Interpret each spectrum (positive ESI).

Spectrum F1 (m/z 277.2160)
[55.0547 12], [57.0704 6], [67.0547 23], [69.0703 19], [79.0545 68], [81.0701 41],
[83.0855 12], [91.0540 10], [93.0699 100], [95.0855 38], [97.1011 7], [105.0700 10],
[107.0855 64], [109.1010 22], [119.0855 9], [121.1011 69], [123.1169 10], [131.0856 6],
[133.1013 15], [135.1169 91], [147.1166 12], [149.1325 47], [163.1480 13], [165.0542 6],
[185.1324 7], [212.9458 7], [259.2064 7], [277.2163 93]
Ion formula C18H29O2+; adduct and structure open. Likely class: Fatty Acyls. Confidence 1.00. RT = 358 s.
Assigned peaks: 55.0547 C4H7+ | 57.0704 C4H9+ | 67.0547 C5H7+ | 69.0703 C5H9+ | 79.0545 C6H7+ loss of C12H22O2 | 81.0701 C6H9+ loss of C12H20O2 | 83.0855 C6H11+ loss of C12H18O2 | 91.0540 C7H7+ loss of C11H22O2 | 93.0699 C7H9+ loss of C11H20O2 | 95.0855 C7H11+ loss of C11H18O2 | 97.1011 C7H13+ loss of C11H16O2 | 105.0700 C8H9+ loss of C10H20O2 | 107.0855 C8H11+ loss of C10H18O2 | 109.1010 C8H13+ loss of C10H16O2 | 119.0855 C9H11+ loss of C9H18O2 | 121.1011 C9H13+ loss of C9H16O2 | 123.1169 C9H15+ loss of C9H14O2 | 131.0856 C10H11+ loss of C8H18O2 | 133.1013 C10H13+ loss of C8H16O2 | 135.1169 C10H15+ loss of C8H14O2 | 147.1166 C11H15+ loss of C7H14O2 | 149.1325 C11H17+ loss of C7H12O2 | 163.1480 C12H19+ loss of C6H10O2 | 259.2064 C18H27O+ loss of H2O | 277.2163 precursor

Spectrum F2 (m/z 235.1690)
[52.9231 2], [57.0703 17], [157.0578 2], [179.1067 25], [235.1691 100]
C15H23O2+; most likely C15H22O2 as [M+H]+. No structure assigned. Confidence 0.92. RT = 374 s.
Ranked candidates for C15H22O2 [M+H]+: 3,5-Ditert-butyl-4-hydroxybenzaldehyde, CC(C)(C)c1cc(C=O)cc(C(C)(C)C)c1O: 0.36 | 3,5-Di-tert-butylsalicylaldehyde, CC(C)(C)c1cc(C=O)c(O)c(C(C)(C)C)c1: 0.06 | none of these: 0.58
Assigned peaks: 57.0703 C4H9+ loss of C11H14O2 | 179.1067 C11H15O2+ loss of C4H8 | 235.1691 precursor

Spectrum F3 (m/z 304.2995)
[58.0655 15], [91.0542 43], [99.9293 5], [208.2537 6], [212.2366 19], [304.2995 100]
[M]+ of C21H38N: Benzododecinium, CCCCCCCCCCCC[N+](C)(C)Cc1ccccc1, or an isomer much like it. Confidence 0.96. RT = 376 s.
Ranked candidates for C21H38N [M]+: Benzododecinium, CCCCCCCCCCCC[N+](C)(C)Cc1ccccc1: 0.96 | none of these: 0.04
Assigned peaks: 58.0655 C3H8N+ | 91.0542 C7H7+ | 212.2366 C14H30N+ loss of C7H8 | 304.2995 precursor

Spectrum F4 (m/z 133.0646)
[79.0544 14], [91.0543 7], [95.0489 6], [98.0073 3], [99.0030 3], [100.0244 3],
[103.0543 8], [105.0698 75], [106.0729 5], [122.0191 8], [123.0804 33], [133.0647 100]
Ion formula C9H9O+; adduct and structure open. Likely class: Benzene and substituted derivatives. Confidence 1.00. RT = 314 s.
Assigned peaks: 79.0544 C6H7+ loss of C3H2O | 91.0543 C7H7+ loss of C2H2O | 95.0489 C6H7O+ loss of C3H2 | 103.0543 C8H7+ loss of CH2O | 105.0698 C8H9+ loss of CO | 133.0647 precursor

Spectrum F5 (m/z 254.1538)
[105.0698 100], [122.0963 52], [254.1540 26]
C17H20NO+; most likely C17H19NO as [M+H]+. No structure assigned. Confidence 1.00. RT = 302 s.
Assigned peaks: 105.0698 C8H9+ loss of C9H11NO | 122.0963 C8H12N+ loss of C9H8O | 254.1540 precursor

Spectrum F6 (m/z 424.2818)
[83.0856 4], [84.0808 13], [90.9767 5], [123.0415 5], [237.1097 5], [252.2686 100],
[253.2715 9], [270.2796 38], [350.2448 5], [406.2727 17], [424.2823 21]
Level 3: related to LPE O-16:1, with -CH2 (-14.0157 Da). (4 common, 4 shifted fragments) Formula C20H42NO6P, [M+H]+. Likely change: one CH2 fewer (demethylated form or lower homolog). The link is tentative. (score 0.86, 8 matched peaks). RT = 359 s.
Assigned peaks: 83.0856 C6H11+ | 84.0808 C5H10N+ | 252.2686 C17H34N+ loss of C3H9O6P | 270.2796 C17H36NO+ loss of C3H7O5P | 350.2448 C17H37NO4P+ loss of C3H6O2 | 406.2727 C20H41NO5P+ loss of H2O | 424.2823 precursor

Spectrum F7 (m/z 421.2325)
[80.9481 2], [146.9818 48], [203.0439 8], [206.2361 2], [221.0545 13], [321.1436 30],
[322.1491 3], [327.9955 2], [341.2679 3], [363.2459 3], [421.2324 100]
C18H39NaO7P+; most likely C18H39O7P as [M+Na]+. No structure assigned. Likely class: Organic phosphoric acids and derivatives. Confidence 0.99. RT = 389 s.
Ranked candidates for C18H39O7P [M+Na]+: Tri(butoxyethyl)phosphate, CCCCOCCOP(=O)(OCCOCCCC)OCCOCCCC: 0.17 | none of these: 0.83
Assigned peaks: 146.9818 C2H5NaO4P+ | 203.0439 C6H13NaO4P+ | 221.0545 C6H15NaO5P+ | 321.1436 C12H27NaO6P+ loss of C6H12O | 421.2324 precursor

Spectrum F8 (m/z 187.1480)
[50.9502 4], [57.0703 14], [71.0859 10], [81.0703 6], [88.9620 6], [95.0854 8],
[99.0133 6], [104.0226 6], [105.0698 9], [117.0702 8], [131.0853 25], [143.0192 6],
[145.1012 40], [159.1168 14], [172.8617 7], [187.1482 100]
Ion formula C14H19+; adduct and structure open. Confidence 1.00. RT = 304 s.
Assigned peaks: 57.0703 C4H9+ loss of C10H10 | 71.0859 C5H11+ loss of C9H8 | 81.0703 C6H9+ loss of C8H10 | 95.0854 C7H11+ loss of C7H8 | 105.0698 C8H9+ loss of C6H10 | 117.0702 C9H9+ loss of C5H10 | 131.0853 C10H11+ loss of C4H8 | 145.1012 C11H13+ loss of C3H6 | 159.1168 C12H15+ loss of C2H4 | 187.1482 precursor

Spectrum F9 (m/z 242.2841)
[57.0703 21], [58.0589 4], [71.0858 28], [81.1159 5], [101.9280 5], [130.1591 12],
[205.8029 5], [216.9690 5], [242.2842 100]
Ion formula C16H36N+; adduct and structure open. Likely class: Organonitrogen compounds. Confidence 1.00. RT = 321 s.
Assigned peaks: 57.0703 C4H9+ loss of C12H27N | 71.0858 C5H11+ loss of C11H25N | 130.1591 C8H20N+ loss of C8H16 | 242.2842 precursor

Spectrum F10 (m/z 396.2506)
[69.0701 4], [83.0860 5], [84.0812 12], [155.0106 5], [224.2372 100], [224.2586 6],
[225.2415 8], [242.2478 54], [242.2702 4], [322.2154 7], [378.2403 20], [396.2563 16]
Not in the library, but it fragments like LPE O-16:1 offset by -42.0470 = -C3H6. 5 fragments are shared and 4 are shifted. Likely C18H38NO6P, observed as [M+H]+. Suggests C3H6 fewer (shorter chain). The scaffold is a hypothesis. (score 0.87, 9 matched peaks). RT = 325 s.
Assigned peaks: 69.0701 C5H9+ | 83.0860 C6H11+ | 84.0812 C5H10N+ | 155.0106 C3H8O5P+ | 224.2372 C15H30N+ loss of C3H9O6P | 242.2478 C15H32NO+ loss of C3H7O5P | 378.2403 C18H37NO5P+ loss of H2O

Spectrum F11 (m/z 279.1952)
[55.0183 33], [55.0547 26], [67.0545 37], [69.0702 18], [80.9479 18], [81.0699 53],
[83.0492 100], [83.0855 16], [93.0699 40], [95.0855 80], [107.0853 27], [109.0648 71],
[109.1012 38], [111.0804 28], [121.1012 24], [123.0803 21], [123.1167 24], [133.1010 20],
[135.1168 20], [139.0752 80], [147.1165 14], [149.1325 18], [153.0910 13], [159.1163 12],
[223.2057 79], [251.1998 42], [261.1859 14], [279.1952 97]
Ion formula C17H27O3+; adduct and structure open. Confidence 0.99. RT = 311 s.
Assigned peaks: 55.0183 C3H3O+ | 55.0547 C4H7+ | 67.0545 C5H7+ | 69.0702 C5H9+ | 81.0699 C6H9+ loss of C11H18O3 | 83.0492 C5H7O+ loss of C12H20O2 | 83.0855 C6H11+ loss of C11H16O3 | 93.0699 C7H9+ loss of C10H18O3 | 95.0855 C7H11+ loss of C10H16O3 | 107.0853 C8H11+ loss of C9H16O3 | 109.0648 C7H9O+ loss of C10H18O2 | 109.1012 C8H13+ loss of C9H14O3 | 111.0804 C7H11O+ loss of C10H16O2 | 121.1012 C9H13+ loss of C8H14O3 | 123.0803 C8H11O+ loss of C9H16O2 | 123.1167 C9H15+ loss of C8H12O3 | 133.1010 C10H13+ loss of C7H14O3 | 135.1168 C10H15+ loss of C7H12O3 | 139.0752 C8H11O2+ loss of C9H16O | 147.1165 C11H15+ loss of C6H12O3 | 149.1325 C11H17+ loss of C6H10O3 | 153.0910 C9H13O2+ loss of C8H14O | 159.1163 C12H15+ loss of C5H12O3 | 223.2057 C15H27O+ loss of C2O2 | 251.1998 C16H27O2+ loss of CO | 261.1859 C17H25O2+ loss of H2O | 279.1952 precursor

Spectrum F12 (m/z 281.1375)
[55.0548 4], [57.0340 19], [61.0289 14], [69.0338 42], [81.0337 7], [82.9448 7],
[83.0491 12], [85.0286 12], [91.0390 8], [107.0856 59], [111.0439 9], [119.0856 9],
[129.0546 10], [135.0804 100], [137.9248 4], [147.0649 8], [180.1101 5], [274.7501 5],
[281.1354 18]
Ion formula C15H21O5+; adduct and structure open. Confidence 1.00. RT = 330 s.
Ranked candidates for C15H22O6 [M+H-H2O]+: Cc1ccc(C2OC(CO)C(O)C(C(O)CO)O2)cc1C: 0.27 | Cc1ccc(C2OCC(O)C(C(O)C(O)CO)O2)cc1C: 0.09 | Cc1ccc(C2OCC(O)C(C(O)C(O)CO)O2)c(C)c1: 0.07 | none of these: 0.57
Assigned peaks: 55.0548 C4H7+ | 57.0340 C3H5O+ | 61.0289 C2H5O2+ | 69.0338 C4H5O+ | 81.0337 C5H5O+ | 83.0491 C5H7O+ loss of C10H14O4 | 85.0286 C4H5O2+ loss of C11H16O3 | 91.0390 C3H7O3+ loss of C12H14O2 | 107.0856 C8H11+ loss of C7H10O5 | 111.0439 C6H7O2+ loss of C9H14O3 | 119.0856 C9H11+ loss of C6H10O5 | 129.0546 C6H9O3+ loss of C9H12O2 | 135.0804 C9H11O+ loss of C6H10O4 | 147.0649 C6H11O4+ loss of C9H10O | 281.1354 precursor

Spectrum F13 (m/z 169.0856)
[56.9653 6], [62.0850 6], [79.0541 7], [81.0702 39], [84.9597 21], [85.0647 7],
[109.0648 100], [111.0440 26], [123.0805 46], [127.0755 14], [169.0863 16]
C9H13O3+; most likely C9H12O3 as [M+H]+. No structure assigned. Confidence 0.88. RT = 362 s.
Ranked candidates for C9H12O3 [M+H]+: 3-methyl-2-(3-oxobutyl)-2H-furan-5-one, CC(=O)CCC1OC(=O)C=C1C: 0.18 | 3,5-dimethyl-5-(2-oxopropyl)furan-2-one, CC(=O)CC1(C)C=C(C)C(=O)O1: 0.14 | CC(=O)CCC1=C(C)COC1=O (in silico): 0.07 | CC(=O)CC1OC(=O)C(C)=C1C (in silico): 0.03 | none of these: 0.58
Assigned peaks: 79.0541 C6H7+ loss of C3H6O3 | 81.0702 C6H9+ loss of C3H4O3 | 85.0647 C5H9O+ loss of C4H4O2 | 109.0648 C7H9O+ loss of C2H4O2 | 111.0440 C6H7O2+ loss of C3H6O | 123.0805 C8H11O+ loss of CH2O2 | 127.0755 C7H11O2+ loss of C2H2O | 169.0863 precursor

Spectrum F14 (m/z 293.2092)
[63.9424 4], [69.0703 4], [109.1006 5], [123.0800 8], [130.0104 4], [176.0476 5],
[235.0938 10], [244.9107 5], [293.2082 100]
Unknown. RT = 363 s

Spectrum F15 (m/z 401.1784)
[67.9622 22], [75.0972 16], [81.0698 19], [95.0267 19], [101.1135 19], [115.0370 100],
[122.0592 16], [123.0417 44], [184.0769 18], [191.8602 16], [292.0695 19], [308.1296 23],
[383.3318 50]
Not annotated. RT = 360 s

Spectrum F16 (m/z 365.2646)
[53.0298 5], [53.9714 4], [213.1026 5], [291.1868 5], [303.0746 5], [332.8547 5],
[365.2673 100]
No confident match or formula. RT = 299 s

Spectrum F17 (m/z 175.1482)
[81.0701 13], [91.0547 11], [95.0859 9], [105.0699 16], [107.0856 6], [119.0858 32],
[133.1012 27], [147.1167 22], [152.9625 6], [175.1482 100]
Ion formula C13H19+; adduct and structure open. Confidence 1.00. RT = 284 s.
Assigned peaks: 81.0701 C6H9+ loss of C7H10 | 91.0547 C7H7+ loss of C6H12 | 95.0859 C7H11+ loss of C6H8 | 105.0699 C8H9+ loss of C5H10 | 107.0856 C8H11+ loss of C5H8 | 119.0858 C9H11+ loss of C4H8 | 133.1012 C10H13+ loss of C3H6 | 147.1167 C11H15+ loss of C2H4 | 175.1482 precursor

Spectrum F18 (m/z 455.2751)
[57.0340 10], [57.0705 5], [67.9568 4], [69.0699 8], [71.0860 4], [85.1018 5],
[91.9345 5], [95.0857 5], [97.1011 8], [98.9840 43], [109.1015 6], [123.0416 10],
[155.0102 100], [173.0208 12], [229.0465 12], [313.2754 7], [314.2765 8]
C21H44O8P+; most likely C21H43O8P as [M+H]+. No structure assigned. Likely class: Glycerophospholipids. Confidence 0.96. RT = 373 s.
Assigned peaks: 57.0340 C3H5O+ | 57.0705 C4H9+ | 69.0699 C5H9+ | 71.0860 C5H11+ | 85.1018 C6H13+ | 95.0857 C7H11+ | 97.1011 C7H13+ | 98.9840 H4O4P+ | 109.1015 C8H13+ | 155.0102 C3H8O5P+ | 173.0208 C3H10O6P+ | 229.0465 C6H14O7P+

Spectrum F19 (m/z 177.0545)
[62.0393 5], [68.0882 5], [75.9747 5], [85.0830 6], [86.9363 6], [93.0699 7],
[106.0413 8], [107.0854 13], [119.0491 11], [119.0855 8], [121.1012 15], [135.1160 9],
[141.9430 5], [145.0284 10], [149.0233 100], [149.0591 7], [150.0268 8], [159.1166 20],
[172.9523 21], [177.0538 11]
Ion formula C10H9O3+; adduct and structure open. Confidence 0.96. RT = 294 s.
Ranked candidates for C10H10O4 [M+H-H2O]+: Monoethyl phthalate, CCOC(=O)c1ccccc1C(=O)O: 0.18 | none of these: 0.82
Assigned peaks: 93.0699 C7H9+ loss of C3O3 | 119.0491 C8H7O+ loss of C2H2O2 | 145.0284 C9H5O2+ loss of CH4O | 149.0233 C8H5O3+ loss of C2H4 | 149.0591 C9H9O2+ loss of CO | 177.0538 precursor

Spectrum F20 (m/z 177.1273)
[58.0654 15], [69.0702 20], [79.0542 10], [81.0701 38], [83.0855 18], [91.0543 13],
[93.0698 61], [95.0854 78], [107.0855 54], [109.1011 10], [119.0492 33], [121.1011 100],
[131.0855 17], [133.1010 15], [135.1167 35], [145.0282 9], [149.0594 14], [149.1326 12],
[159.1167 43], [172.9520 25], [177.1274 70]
Ion formula C12H17O+; adduct and structure open. Confidence 1.00. RT = 324 s.
Assigned peaks: 69.0702 C5H9+ loss of C7H8O | 79.0542 C6H7+ loss of C6H10O | 81.0701 C6H9+ loss of C6H8O | 83.0855 C6H11+ loss of C6H6O | 91.0543 C7H7+ loss of C5H10O | 93.0698 C7H9+ loss of C5H8O | 95.0854 C7H11+ loss of C5H6O | 107.0855 C8H11+ loss of C4H6O | 109.1011 C8H13+ loss of C4H4O | 119.0492 C8H7O+ loss of C4H10 | 121.1011 C9H13+ loss of C3H4O | 131.0855 C10H11+ loss of C2H6O | 133.1010 C10H13+ loss of C2H4O | 135.1167 C10H15+ loss of C2H2O | 149.1326 C11H17+ loss of CO | 159.1167 C12H15+ loss of H2O | 177.1274 precursor

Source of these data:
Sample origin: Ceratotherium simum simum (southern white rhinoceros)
Instrument: Q Exactive
Study design: Fecal extracts from rhinoceroses were profiled by untargeted LC-MS/MS. Samples come from two sites (a US zoo and a population) and span several collection dates, with blanks, QC and standards included.
Preparation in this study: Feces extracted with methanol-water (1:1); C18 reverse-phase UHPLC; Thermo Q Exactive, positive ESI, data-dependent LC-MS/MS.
Sample: extract: methanol-water (1:1); health: healthy; sex: female; method: C18 reverse phase, positive ESI, Q Exactive; latitude and longitude as deposited: 32.88 N, 117.23 W; setting: zoo; material: feces
Study: SD Zoo - Rhino fecal samples 2019
Accession: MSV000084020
